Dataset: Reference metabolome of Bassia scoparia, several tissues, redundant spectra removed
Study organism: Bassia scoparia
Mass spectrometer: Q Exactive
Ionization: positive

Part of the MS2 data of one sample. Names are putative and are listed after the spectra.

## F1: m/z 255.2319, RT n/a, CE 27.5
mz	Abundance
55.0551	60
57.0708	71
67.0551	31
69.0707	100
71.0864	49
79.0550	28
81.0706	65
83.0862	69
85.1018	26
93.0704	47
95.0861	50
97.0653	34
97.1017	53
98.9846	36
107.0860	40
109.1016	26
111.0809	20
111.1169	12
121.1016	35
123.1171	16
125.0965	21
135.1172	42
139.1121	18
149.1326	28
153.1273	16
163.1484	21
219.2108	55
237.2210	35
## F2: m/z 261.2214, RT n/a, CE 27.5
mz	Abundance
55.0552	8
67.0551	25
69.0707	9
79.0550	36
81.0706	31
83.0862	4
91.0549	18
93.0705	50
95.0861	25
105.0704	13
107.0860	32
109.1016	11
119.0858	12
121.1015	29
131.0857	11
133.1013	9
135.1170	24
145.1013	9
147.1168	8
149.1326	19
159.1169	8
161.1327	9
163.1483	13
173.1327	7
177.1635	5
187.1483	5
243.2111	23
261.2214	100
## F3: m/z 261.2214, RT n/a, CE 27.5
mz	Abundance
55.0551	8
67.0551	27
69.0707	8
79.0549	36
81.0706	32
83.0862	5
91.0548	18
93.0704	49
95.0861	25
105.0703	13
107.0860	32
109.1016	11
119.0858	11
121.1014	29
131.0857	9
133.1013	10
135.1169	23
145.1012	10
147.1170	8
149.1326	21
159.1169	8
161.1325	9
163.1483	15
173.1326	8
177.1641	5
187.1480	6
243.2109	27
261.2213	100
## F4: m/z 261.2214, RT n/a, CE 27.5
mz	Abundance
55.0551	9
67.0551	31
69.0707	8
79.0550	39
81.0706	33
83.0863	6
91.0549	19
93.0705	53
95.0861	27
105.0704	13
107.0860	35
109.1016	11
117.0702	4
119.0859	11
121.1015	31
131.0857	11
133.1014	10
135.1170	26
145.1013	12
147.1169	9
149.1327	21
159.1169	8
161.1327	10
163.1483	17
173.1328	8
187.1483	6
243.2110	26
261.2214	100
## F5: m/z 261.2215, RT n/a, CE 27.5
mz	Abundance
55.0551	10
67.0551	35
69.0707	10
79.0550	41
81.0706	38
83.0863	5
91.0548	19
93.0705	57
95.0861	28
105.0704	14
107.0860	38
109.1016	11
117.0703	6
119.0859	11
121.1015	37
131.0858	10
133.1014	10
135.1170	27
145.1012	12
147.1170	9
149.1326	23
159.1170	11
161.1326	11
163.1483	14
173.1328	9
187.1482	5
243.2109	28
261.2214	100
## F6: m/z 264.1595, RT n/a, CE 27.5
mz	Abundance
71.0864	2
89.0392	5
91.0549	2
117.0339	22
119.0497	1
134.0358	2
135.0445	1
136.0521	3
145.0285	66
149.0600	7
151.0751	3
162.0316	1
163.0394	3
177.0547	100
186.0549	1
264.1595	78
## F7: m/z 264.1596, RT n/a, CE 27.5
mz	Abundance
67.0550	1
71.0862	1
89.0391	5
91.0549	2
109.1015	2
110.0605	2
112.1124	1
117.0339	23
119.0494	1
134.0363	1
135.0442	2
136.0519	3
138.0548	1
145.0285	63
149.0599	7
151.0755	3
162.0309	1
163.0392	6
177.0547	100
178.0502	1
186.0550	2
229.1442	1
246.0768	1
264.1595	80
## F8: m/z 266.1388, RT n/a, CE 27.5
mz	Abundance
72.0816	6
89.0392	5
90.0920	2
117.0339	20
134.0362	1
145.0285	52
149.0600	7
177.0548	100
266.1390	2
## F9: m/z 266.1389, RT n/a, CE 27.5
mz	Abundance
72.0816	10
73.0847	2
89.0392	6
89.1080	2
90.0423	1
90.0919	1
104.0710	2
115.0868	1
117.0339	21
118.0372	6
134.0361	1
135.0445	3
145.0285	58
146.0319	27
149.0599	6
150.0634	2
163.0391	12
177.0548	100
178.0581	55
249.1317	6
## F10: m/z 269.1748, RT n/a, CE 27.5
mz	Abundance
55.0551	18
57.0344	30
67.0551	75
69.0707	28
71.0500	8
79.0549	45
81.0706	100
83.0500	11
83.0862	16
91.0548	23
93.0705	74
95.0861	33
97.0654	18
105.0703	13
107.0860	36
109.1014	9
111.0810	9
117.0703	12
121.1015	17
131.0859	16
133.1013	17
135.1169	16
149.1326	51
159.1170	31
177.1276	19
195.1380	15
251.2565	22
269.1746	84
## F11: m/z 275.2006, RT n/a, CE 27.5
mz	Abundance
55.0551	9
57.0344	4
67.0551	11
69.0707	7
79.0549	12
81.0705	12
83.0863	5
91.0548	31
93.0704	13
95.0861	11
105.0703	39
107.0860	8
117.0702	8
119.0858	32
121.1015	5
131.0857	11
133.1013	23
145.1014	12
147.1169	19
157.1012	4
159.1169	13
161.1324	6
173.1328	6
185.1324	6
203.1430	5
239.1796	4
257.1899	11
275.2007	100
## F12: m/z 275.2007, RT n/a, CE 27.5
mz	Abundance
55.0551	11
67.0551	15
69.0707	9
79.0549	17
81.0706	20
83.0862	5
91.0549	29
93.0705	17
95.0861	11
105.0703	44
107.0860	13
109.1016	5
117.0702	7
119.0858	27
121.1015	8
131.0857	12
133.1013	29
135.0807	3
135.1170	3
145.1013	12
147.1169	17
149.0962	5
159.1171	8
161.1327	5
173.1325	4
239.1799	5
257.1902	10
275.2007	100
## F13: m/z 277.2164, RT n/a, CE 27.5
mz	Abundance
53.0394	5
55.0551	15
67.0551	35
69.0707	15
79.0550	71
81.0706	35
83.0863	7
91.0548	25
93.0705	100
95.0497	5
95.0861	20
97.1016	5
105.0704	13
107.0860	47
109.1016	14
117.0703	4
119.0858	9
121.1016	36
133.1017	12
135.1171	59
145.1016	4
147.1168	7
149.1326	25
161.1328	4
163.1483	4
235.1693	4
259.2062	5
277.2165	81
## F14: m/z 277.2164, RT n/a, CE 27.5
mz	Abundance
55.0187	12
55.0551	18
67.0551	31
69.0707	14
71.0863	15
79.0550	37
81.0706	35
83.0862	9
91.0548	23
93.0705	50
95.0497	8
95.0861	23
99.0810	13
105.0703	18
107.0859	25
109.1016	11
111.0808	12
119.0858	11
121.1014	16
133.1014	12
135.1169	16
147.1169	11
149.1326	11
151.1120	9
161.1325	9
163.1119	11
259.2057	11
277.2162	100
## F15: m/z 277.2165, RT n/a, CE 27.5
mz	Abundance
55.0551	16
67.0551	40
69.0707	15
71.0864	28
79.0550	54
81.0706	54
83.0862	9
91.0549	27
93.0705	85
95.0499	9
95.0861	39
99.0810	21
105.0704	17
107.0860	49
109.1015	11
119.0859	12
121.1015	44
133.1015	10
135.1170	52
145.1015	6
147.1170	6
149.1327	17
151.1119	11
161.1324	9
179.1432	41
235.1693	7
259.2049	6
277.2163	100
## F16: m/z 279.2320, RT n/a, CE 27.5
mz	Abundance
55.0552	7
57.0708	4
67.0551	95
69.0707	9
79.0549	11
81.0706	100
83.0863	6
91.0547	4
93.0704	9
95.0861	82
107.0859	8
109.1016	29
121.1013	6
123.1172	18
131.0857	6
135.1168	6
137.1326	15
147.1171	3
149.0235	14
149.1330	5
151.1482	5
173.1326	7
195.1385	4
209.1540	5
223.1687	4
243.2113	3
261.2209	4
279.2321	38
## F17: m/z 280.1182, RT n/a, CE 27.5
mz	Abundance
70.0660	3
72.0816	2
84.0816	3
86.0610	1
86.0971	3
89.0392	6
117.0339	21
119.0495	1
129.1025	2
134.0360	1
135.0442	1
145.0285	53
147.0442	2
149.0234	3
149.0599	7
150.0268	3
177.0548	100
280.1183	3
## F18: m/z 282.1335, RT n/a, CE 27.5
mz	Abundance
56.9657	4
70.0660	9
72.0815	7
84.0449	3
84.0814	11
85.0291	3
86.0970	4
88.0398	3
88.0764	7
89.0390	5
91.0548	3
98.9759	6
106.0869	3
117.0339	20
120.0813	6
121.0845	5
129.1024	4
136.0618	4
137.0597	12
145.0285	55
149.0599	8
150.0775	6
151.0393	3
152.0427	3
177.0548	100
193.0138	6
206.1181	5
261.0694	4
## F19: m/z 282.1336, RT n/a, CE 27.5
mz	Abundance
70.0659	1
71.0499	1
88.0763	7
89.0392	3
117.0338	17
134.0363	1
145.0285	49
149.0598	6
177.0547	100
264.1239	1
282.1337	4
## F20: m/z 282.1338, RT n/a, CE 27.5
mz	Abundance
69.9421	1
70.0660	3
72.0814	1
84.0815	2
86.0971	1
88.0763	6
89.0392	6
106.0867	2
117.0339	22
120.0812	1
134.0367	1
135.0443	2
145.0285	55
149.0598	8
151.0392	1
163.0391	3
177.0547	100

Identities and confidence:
F1 (255.2319): Ion formula C16H31O2+; adduct and structure open. Likely class: Fatty Acyls.
Peak assignments: 237.2210: C16H29O+; 219.2108: C16H27+; 153.1273: C10H17O+; 139.1121: C9H15O+; 135.1172: C10H15+; 125.0965: C8H13O+; 123.1171: C9H15+; 121.1016: C9H13+; 111.1169: C8H15+; 111.0809: C7H11O+; 109.1016: C8H13+; 107.0860: C8H11+; 97.1017: C7H13+; 97.0653: C6H9O+; 95.0861: C7H11+; 93.0704: C7H9+; 85.1018: C6H13+; 83.0862: C6H11+; 81.0706: C6H9+; 79.0550: C6H7+; 71.0864: C5H11+; 69.0707: C5H9+; 67.0551: C5H7+; 57.0708: C4H9+; 55.0551: C4H7+
F2 (261.2214): Ion formula C18H29O+; adduct and structure open.
Peak assignments: 261.2214: C18H29O+ precursor; 243.2111: C18H27+; 187.1483: C14H19+; 177.1635: C13H21+; 173.1327: C13H17+; 163.1483: C12H19+; 161.1327: C12H17+; 159.1169: C12H15+; 149.1326: C11H17+; 147.1168: C11H15+; 145.1013: C11H13+; 135.1170: C10H15+; 133.1013: C10H13+; 131.0857: C10H11+; 121.1015: C9H13+; 119.0858: C9H11+; 109.1016: C8H13+; 107.0860: C8H11+; 105.0704: C8H9+; 95.0861: C7H11+; 93.0705: C7H9+; 91.0549: C7H7+; 83.0862: C6H11+; 81.0706: C6H9+; 79.0550: C6H7+; 69.0707: C5H9+; 67.0551: C5H7+; 55.0552: C4H7+
F3 (261.2214): Ion formula C18H29O+; adduct and structure open.
Peak assignments: 261.2213: C18H29O+ precursor; 243.2109: C18H27+; 187.1480: C14H19+; 177.1641: C13H21+; 173.1326: C13H17+; 163.1483: C12H19+; 161.1325: C12H17+; 159.1169: C12H15+; 149.1326: C11H17+; 147.1170: C11H15+; 145.1012: C11H13+; 135.1169: C10H15+; 133.1013: C10H13+; 131.0857: C10H11+; 121.1014: C9H13+; 119.0858: C9H11+; 109.1016: C8H13+; 107.0860: C8H11+; 105.0703: C8H9+; 95.0861: C7H11+; 93.0704: C7H9+; 91.0548: C7H7+; 83.0862: C6H11+; 81.0706: C6H9+; 79.0549: C6H7+; 69.0707: C5H9+; 67.0551: C5H7+; 55.0551: C4H7+
F4 (261.2214): Ion formula C18H29O+; adduct and structure open.
Peak assignments: 261.2214: C18H29O+ precursor; 243.2110: C18H27+; 187.1483: C14H19+; 173.1328: C13H17+; 163.1483: C12H19+; 161.1327: C12H17+; 159.1169: C12H15+; 149.1327: C11H17+; 147.1169: C11H15+; 145.1013: C11H13+; 135.1170: C10H15+; 133.1014: C10H13+; 131.0857: C10H11+; 121.1015: C9H13+; 119.0859: C9H11+; 117.0702: C9H9+; 109.1016: C8H13+; 107.0860: C8H11+; 105.0704: C8H9+; 95.0861: C7H11+; 93.0705: C7H9+; 91.0549: C7H7+; 83.0863: C6H11+; 81.0706: C6H9+; 79.0550: C6H7+; 69.0707: C5H9+; 67.0551: C5H7+; 55.0551: C4H7+
F5 (261.2215): Ion formula C18H29O+; adduct and structure open.
Peak assignments: 261.2214: C18H29O+ precursor; 243.2109: C18H27+; 187.1482: C14H19+; 173.1328: C13H17+; 163.1483: C12H19+; 161.1326: C12H17+; 159.1170: C12H15+; 149.1326: C11H17+; 147.1170: C11H15+; 145.1012: C11H13+; 135.1170: C10H15+; 133.1014: C10H13+; 131.0858: C10H11+; 121.1015: C9H13+; 119.0859: C9H11+; 117.0703: C9H9+; 109.1016: C8H13+; 107.0860: C8H11+; 105.0704: C8H9+; 95.0861: C7H11+; 93.0705: C7H9+; 91.0548: C7H7+; 83.0863: C6H11+; 81.0706: C6H9+; 79.0550: C6H7+; 69.0707: C5H9+; 67.0551: C5H7+; 55.0551: C4H7+
F6 (264.1595): Ion formula C15H22NO3+; adduct and structure open. Likely class: Cinnamic acids and derivatives.
Peak assignments: 264.1595: C15H22NO3+ precursor; 177.0547: C10H9O3+; 149.0600: C9H9O2+; 145.0285: C9H5O2+; 117.0339: C8H5O+; 89.0392: C7H5+
F7 (264.1596): Ion formula C15H22NO3+; adduct and structure open. Likely class: Cinnamic acids and derivatives.
Peak assignments: 264.1595: C15H22NO3+ precursor; 177.0547: C10H9O3+; 163.0392: C9H7O3+; 149.0599: C9H9O2+; 145.0285: C9H5O2+; 117.0339: C8H5O+; 89.0391: C7H5+
F8 (266.1388): Ion formula C14H20NO4+; adduct and structure open. Likely class: Cinnamic acids and derivatives.
Peak assignments: 266.1390: C14H20NO4+ precursor; 177.0548: C10H9O3+; 149.0600: C9H9O2+; 145.0285: C9H5O2+; 117.0339: C8H5O+; 89.0392: C7H5+; 72.0816: C4H10N+
F9 (266.1389): Ion formula C14H20NO4+; adduct and structure open. Likely class: Cinnamic acids and derivatives.
Peak assignments: 177.0548: C10H9O3+; 163.0391: C9H7O3+; 149.0599: C9H9O2+; 145.0285: C9H5O2+; 117.0339: C8H5O+; 89.0392: C7H5+; 72.0816: C4H10N+
F10 (269.1748): Ion formula C15H25O4+; adduct and structure open.
Peak assignments: 269.1746: C15H25O4+ precursor; 195.1380: C12H19O2+; 177.1276: C12H17O+; 159.1170: C12H15+; 149.1326: C11H17+; 135.1169: C10H15+; 133.1013: C10H13+; 131.0859: C10H11+; 121.1015: C9H13+; 117.0703: C9H9+; 111.0810: C7H11O+; 109.1014: C8H13+; 107.0860: C8H11+; 105.0703: C8H9+; 97.0654: C6H9O+; 95.0861: C7H11+; 93.0705: C7H9+; 91.0548: C7H7+; 83.0862: C6H11+; 83.0500: C5H7O+; 81.0706: C6H9+; 79.0549: C6H7+; 71.0500: C4H7O+; 69.0707: C5H9+; 67.0551: C5H7+; 57.0344: C3H5O+; 55.0551: C4H7+
F11 (275.2006): Ion formula C18H27O2+; adduct and structure open. Likely class: Fatty Acyls.
Peak assignments: 275.2007: C18H27O2+ precursor; 257.1899: C18H25O+; 239.1796: C18H23+; 203.1430: C14H19O+; 185.1324: C14H17+; 173.1328: C13H17+; 161.1324: C12H17+; 159.1169: C12H15+; 157.1012: C12H13+; 147.1169: C11H15+; 145.1014: C11H13+; 133.1013: C10H13+; 131.0857: C10H11+; 121.1015: C9H13+; 119.0858: C9H11+; 117.0702: C9H9+; 107.0860: C8H11+; 105.0703: C8H9+; 95.0861: C7H11+; 93.0704: C7H9+; 91.0548: C7H7+; 83.0863: C6H11+; 81.0705: C6H9+; 79.0549: C6H7+; 69.0707: C5H9+; 67.0551: C5H7+; 57.0344: C3H5O+; 55.0551: C4H7+
F12 (275.2007): Ion formula C18H27O2+; adduct and structure open. Likely class: Fatty Acyls.
Peak assignments: 275.2007: C18H27O2+ precursor; 257.1902: C18H25O+; 239.1799: C18H23+; 173.1325: C13H17+; 161.1327: C12H17+; 159.1171: C12H15+; 149.0962: C10H13O+; 147.1169: C11H15+; 145.1013: C11H13+; 135.1170: C10H15+; 135.0807: C9H11O+; 133.1013: C10H13+; 131.0857: C10H11+; 121.1015: C9H13+; 119.0858: C9H11+; 117.0702: C9H9+; 109.1016: C8H13+; 107.0860: C8H11+; 105.0703: C8H9+; 95.0861: C7H11+; 93.0705: C7H9+; 91.0549: C7H7+; 83.0862: C6H11+; 81.0706: C6H9+; 79.0549: C6H7+; 69.0707: C5H9+; 67.0551: C5H7+; 55.0551: C4H7+
F13 (277.2164): Ion formula C18H29O2+; adduct and structure open. Likely class: Fatty Acyls.
Peak assignments: 277.2165: C18H29O2+ precursor; 259.2062: C18H27O+; 235.1693: C15H23O2+; 163.1483: C12H19+; 149.1326: C11H17+; 147.1168: C11H15+; 145.1016: C11H13+; 135.1171: C10H15+; 133.1017: C10H13+; 121.1016: C9H13+; 119.0858: C9H11+; 109.1016: C8H13+; 107.0860: C8H11+; 105.0704: C8H9+; 97.1016: C7H13+; 95.0861: C7H11+; 95.0497: C6H7O+; 93.0705: C7H9+; 91.0548: C7H7+; 83.0863: C6H11+; 81.0706: C6H9+; 79.0550: C6H7+; 69.0707: C5H9+; 67.0551: C5H7+; 55.0551: C4H7+; 53.0394: C4H5+
F14 (277.2164): Ion formula C18H29O2+; adduct and structure open.
Peak assignments: 277.2162: C18H29O2+ precursor; 259.2057: C18H27O+; 163.1119: C11H15O+; 161.1325: C12H17+; 151.1120: C10H15O+; 149.1326: C11H17+; 147.1169: C11H15+; 135.1169: C10H15+; 133.1014: C10H13+; 121.1014: C9H13+; 119.0858: C9H11+; 111.0808: C7H11O+; 109.1016: C8H13+; 107.0859: C8H11+; 105.0703: C8H9+; 99.0810: C6H11O+; 95.0861: C7H11+; 95.0497: C6H7O+; 93.0705: C7H9+; 91.0548: C7H7+; 83.0862: C6H11+; 81.0706: C6H9+; 79.0550: C6H7+; 71.0863: C5H11+; 69.0707: C5H9+; 67.0551: C5H7+; 55.0551: C4H7+; 55.0187: C3H3O+
F15 (277.2165): Ion formula C18H29O2+; adduct and structure open.
Peak assignments: 277.2163: C18H29O2+ precursor; 235.1693: C15H23O2+; 179.1432: C12H19O+; 161.1324: C12H17+; 151.1119: C10H15O+; 149.1327: C11H17+; 147.1170: C11H15+; 145.1015: C11H13+; 135.1170: C10H15+; 133.1015: C10H13+; 121.1015: C9H13+; 119.0859: C9H11+; 109.1015: C8H13+; 107.0860: C8H11+; 105.0704: C8H9+; 99.0810: C6H11O+; 95.0861: C7H11+; 95.0499: C6H7O+; 93.0705: C7H9+; 91.0549: C7H7+; 83.0862: C6H11+; 81.0706: C6H9+; 79.0550: C6H7+; 71.0864: C5H11+; 69.0707: C5H9+; 67.0551: C5H7+; 55.0551: C4H7+
F16 (279.2320): Ion formula C18H31O2+; adduct and structure open. Likely class: Fatty Acyls.
Peak assignments: 279.2321: C18H31O2+ precursor; 223.1687: C14H23O2+; 209.1540: C13H21O2+; 151.1482: C11H19+; 149.1330: C11H17+; 137.1326: C10H17+; 135.1168: C10H15+; 131.0857: C10H11+; 123.1172: C9H15+; 121.1013: C9H13+; 109.1016: C8H13+; 107.0859: C8H11+; 95.0861: C7H11+; 93.0704: C7H9+; 83.0863: C6H11+; 81.0706: C6H9+; 79.0549: C6H7+; 69.0707: C5H9+; 67.0551: C5H7+; 57.0708: C4H9+; 55.0552: C4H7+
F17 (280.1182): Ion formula C14H18NO5+; adduct and structure open.
Peak assignments: 280.1183: C14H18NO5+ precursor; 177.0548: C10H9O3+; 149.0599: C9H9O2+; 145.0285: C9H5O2+; 117.0339: C8H5O+; 89.0392: C7H5+
F18 (282.1335): C14H20NO5+; most likely C14H19NO5 as [M+H]+. No structure assigned. Likely class: Cinnamic acids and derivatives.
Peak assignments: 206.1181: C12H16NO2+; 177.0548: C10H9O3+; 149.0599: C9H9O2+; 145.0285: C9H5O2+; 137.0597: C8H9O2+; 120.0813: C8H10N+; 117.0339: C8H5O+; 89.0390: C7H5+; 88.0764: C4H10NO+; 84.0814: C5H10N+; 72.0815: C4H10N+; 70.0660: C4H8N+
Structure candidates for C14H19NO5 [M+H]+, most likely first: COc1cc(C=CC(=O)N(CCO)CCO)ccc1O (in silico): 0.11; COc1cc(C=CC(=O)NC(C)(CO)CO)ccc1O (in silico): 0.06; other: 0.83
F19 (282.1336): Ion formula C14H20NO5+; adduct and structure open. Likely class: Cinnamic acids and derivatives.
Peak assignments: 282.1337: C14H20NO5+ precursor; 177.0547: C10H9O3+; 149.0598: C9H9O2+; 145.0285: C9H5O2+; 117.0338: C8H5O+; 88.0763: C4H10NO+
F20 (282.1338): Ion formula C14H20NO5+; adduct and structure open. Likely class: Cinnamic acids and derivatives.
Peak assignments: 177.0547: C10H9O3+; 149.0598: C9H9O2+; 145.0285: C9H5O2+; 117.0339: C8H5O+; 89.0392: C7H5+; 88.0763: C4H10NO+
